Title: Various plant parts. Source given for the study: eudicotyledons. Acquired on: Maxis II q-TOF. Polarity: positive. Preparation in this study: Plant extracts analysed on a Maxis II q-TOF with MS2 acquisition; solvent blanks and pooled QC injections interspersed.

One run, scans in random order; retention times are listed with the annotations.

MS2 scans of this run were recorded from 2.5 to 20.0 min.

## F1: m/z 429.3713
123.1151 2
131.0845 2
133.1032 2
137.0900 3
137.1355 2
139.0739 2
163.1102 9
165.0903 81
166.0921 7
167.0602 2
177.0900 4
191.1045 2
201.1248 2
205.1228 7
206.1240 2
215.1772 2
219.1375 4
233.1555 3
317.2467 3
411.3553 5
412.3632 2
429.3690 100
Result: Composition C29H49O2+; not identified further. (p = 0.94). Elutes at 16.70 min.
Peaks:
- 163.1102 = C11H15O+
- 165.0903 = C10H13O2+
- 177.0900 = C11H13O2+
- 205.1228 = C13H17O2+
- 219.1375 = C14H19O2+
- 429.3690 = precursor

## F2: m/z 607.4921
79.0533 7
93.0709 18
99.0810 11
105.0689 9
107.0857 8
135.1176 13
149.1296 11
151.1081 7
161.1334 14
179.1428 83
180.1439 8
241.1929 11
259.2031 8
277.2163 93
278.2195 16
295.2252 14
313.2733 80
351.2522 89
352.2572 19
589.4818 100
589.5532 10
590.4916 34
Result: Ion formula probably C37H67O6+. Elutes at 17.33 min.
Peaks:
- 79.0533 = C6H7+
- 99.0810 = C6H11O+
- 105.0689 = C8H9+
- 107.0857 = C8H11+
- 179.1428 = C12H19O+
- 241.1929 = C18H25+
- 259.2031 = C18H27O+
- 277.2163 = C18H29O2+
- 295.2252 = C18H31O3+
- 313.2733 = C19H37O3+
- 351.2522 = C21H35O4+
- 589.4818 = C37H65O5+ (loss of H2O)
- 590.4916 = C37H66O5+•

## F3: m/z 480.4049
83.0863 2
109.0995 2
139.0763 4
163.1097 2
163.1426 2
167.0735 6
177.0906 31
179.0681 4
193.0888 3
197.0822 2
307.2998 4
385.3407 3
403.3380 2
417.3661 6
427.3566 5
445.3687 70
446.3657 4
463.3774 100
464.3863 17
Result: C29H54NO4+; most likely C29H50O4 as [M+NH4]+. No structure assigned. (p = 0.97). Elutes at 16.55 min.
Structure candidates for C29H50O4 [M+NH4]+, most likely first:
- CC1=C(CCC(C)(O)CCCC(C)CCCC(C)CCCC(C)C)C(=O)C2(C)OC2(C)C1=O (0.16)
- Alpha-Tocospiro A, CC(=O)C1(O)C(C)=C(C)C(=O)C12CCC(C)(CCCC(C)CCCC(C)CCCC(C)C)O2 (0.15)
- CC1=C(C)C(=O)C2(CCC(C)(O)CCCC(C)CCCC(C)CCCC(C)C)OC2(C)C1=O (0.10)
- CC1=C2CCC(C)(CCCC(C)CCCC(C)CCCC(C)C)OC23OC3(C)C(C)(O)C1=O (0.07)
- CC(=O)C12OC(C)(CCCC(C)CCCC(C)CCCC(C)C)CCC1(O)C(=O)C(C)=C2C (0.05)
- none of these (0.47)
Peaks:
- 177.0906 = C11H13O2+
- 427.3566 = C29H47O2+ (loss of 2 H2O + NH3)
- 445.3687 = C29H49O3+ (loss of H2O + NH3)
- 463.3774 = C29H51O4+ (loss of NH3)
- 464.3863 = C29H52O4+•

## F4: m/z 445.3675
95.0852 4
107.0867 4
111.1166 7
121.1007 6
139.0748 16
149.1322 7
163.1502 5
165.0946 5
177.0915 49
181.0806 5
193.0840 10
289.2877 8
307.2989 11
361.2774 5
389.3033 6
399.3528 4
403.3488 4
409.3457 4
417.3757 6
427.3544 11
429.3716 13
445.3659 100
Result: Ion formula probably C29H49O3+. (p = 0.85). Elutes at 16.18 min.
Peaks:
- 95.0852 = C7H11+
- 111.1166 = C8H15+
- 139.0748 = C8H11O2+
- 149.1322 = C11H17+
- 177.0915 = C11H13O2+
- 193.0840 = C11H13O3+
- 289.2877 = C21H37+
- 307.2989 = C21H39O+
- 389.3033 = C25H41O3+ (loss of C4H8)
- 409.3457 = C29H45O+ (loss of 2 H2O)
- 427.3544 = C29H47O2+ (loss of H2O)
- 445.3659 = precursor

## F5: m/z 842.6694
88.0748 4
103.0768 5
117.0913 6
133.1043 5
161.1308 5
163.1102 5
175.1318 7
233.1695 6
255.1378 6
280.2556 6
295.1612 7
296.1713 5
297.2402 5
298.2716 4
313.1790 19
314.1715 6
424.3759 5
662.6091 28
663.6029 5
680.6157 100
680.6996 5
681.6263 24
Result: Composition C48H92NO10+; not identified further. Likely class: Sphingolipids. (p = 0.93). Elutes at 17.86 min.
Peaks:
- 88.0748 = C4H10NO+
- 117.0913 = C6H13O2+
- 163.1102 = C11H15O+
- 175.1318 = C9H19O3+
- 255.1378 = C17H19O2+
- 296.1713 = C12H26NO7+
- 297.2402 = C18H33O3+
- 298.2716 = C18H36NO2+
- 313.1790 = C20H25O3+
- 424.3759 = C26H50NO3+
- 662.6091 = C42H80NO4+
- 663.6029 = C46H79O2+
- 680.6157 = C42H82NO5+

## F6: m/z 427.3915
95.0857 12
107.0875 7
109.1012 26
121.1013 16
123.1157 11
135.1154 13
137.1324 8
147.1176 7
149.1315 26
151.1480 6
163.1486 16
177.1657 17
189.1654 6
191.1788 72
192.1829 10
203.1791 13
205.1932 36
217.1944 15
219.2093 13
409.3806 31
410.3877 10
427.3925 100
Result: C30H51O+; most likely C30H50O as [M+H]+. No structure assigned. Likely class: Prenol lipids. (p = 0.87). Elutes at 17.94 min.
Peaks:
- 95.0857 = C7H11+
- 109.1012 = C8H13+
- 123.1157 = C9H15+
- 135.1154 = C10H15+
- 137.1324 = C10H17+
- 149.1315 = C11H17+
- 151.1480 = C11H19+
- 163.1486 = C12H19+
- 191.1788 = C14H23+
- 203.1791 = C15H23+
- 205.1932 = C15H25+
- 217.1944 = C16H25+
- 219.2093 = C16H27+
- 409.3806 = C30H49+ (loss of H2O)
- 410.3877 = C30H50+•
- 427.3925 = precursor

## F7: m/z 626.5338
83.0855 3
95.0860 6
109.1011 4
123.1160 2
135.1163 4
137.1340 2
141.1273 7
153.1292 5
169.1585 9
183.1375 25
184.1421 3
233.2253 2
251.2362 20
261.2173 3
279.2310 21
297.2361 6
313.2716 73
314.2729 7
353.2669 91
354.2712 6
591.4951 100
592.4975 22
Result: Ion formula probably C37H72NO6+. Elutes at 17.91 min.
Peaks:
- 95.0860 = C7H11+
- 135.1163 = C10H15+
- 141.1273 = C9H17O+
- 169.1585 = C11H21O+
- 183.1375 = C11H19O2+
- 251.2362 = C17H31O+
- 279.2310 = C18H31O2+
- 313.2716 = C19H37O3+
- 353.2669 = C21H37O4+
- 591.4951 = C37H67O5+ (loss of H2O + NH3)

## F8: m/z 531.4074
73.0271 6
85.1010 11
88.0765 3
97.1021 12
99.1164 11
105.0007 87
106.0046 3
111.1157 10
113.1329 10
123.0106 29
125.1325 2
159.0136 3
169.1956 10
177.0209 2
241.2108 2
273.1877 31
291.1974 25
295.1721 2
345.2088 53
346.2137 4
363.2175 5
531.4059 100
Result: C30H58O5S, [M+H]+, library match (level 2). SMILES CCCCCCCCCCCCOC(=O)CCSCCC(=O)OCCCCCCC(O)CCCCC Chain isomers are possible. Class: Organic acids and derivatives / Carboxylic acids and derivatives. Elutes at 16.74 min.
Peaks:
- 73.0271 = C3H5O2+
- 85.1010 = C6H13+
- 99.1164 = C7H15+
- 105.0007 = C3H5O2S+
- 111.1157 = C8H15+
- 113.1329 = C8H17+
- 123.0106 = C3H7O3S+
- 125.1325 = C9H17+
- 177.0209 = C6H9O4S+
- 273.1877 = C15H29O2S+
- 291.1974 = C15H31O3S+
- 345.2088 = C18H33O4S+
- 363.2175 = C18H35O5S+
- 531.4059 = precursor

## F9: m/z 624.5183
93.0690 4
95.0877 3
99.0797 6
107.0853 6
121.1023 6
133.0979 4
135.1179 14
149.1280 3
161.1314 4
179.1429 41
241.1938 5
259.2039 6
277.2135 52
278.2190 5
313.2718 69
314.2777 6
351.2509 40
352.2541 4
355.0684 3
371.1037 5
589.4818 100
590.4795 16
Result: C37H70NO6+; most likely C37H66O6 as [M+NH4]+. No structure assigned. Likely class: Glycerolipids. (p = 0.99). Elutes at 17.37 min.
Peaks:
- 99.0797 = C6H11O+
- 107.0853 = C8H11+
- 179.1429 = C12H19O+
- 241.1938 = C18H25+
- 259.2039 = C18H27O+
- 277.2135 = C18H29O2+
- 313.2718 = C19H37O3+
- 351.2509 = C21H35O4+
- 589.4818 = C37H65O5+ (loss of H2O + NH3)
- 590.4795 = C36H64NO5+ (loss of CH6O)

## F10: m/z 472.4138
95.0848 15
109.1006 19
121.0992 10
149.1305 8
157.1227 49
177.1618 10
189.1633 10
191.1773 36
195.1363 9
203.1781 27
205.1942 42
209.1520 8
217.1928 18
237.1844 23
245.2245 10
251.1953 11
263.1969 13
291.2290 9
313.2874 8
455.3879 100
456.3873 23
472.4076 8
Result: Ion formula probably C31H54NO2+. (p = 0.52). Elutes at 17.85 min.
Peaks:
- 95.0848 = C7H11+
- 109.1006 = C8H13+
- 157.1227 = C9H17O2+
- 189.1633 = C14H21+
- 195.1363 = C12H19O2+
- 203.1781 = C15H23+
- 205.1942 = C15H25+
- 209.1520 = C13H21O2+
- 237.1844 = C15H25O2+
- 245.2245 = C18H29+
- 291.2290 = C19H31O2+
- 313.2874 = C23H37+
- 455.3879 = C31H51O2+ (loss of NH3)
- 472.4076 = precursor

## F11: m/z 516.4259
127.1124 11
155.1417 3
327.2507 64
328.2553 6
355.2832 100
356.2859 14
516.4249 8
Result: C29H58NO6+; most likely C29H54O6 as [M+NH4]+. No structure assigned. Likely class: Glycerolipids. (p = 0.99). Elutes at 17.18 min.
Peaks:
- 327.2507 = C19H35O4+
- 355.2832 = C21H39O4+
- 516.4249 = precursor
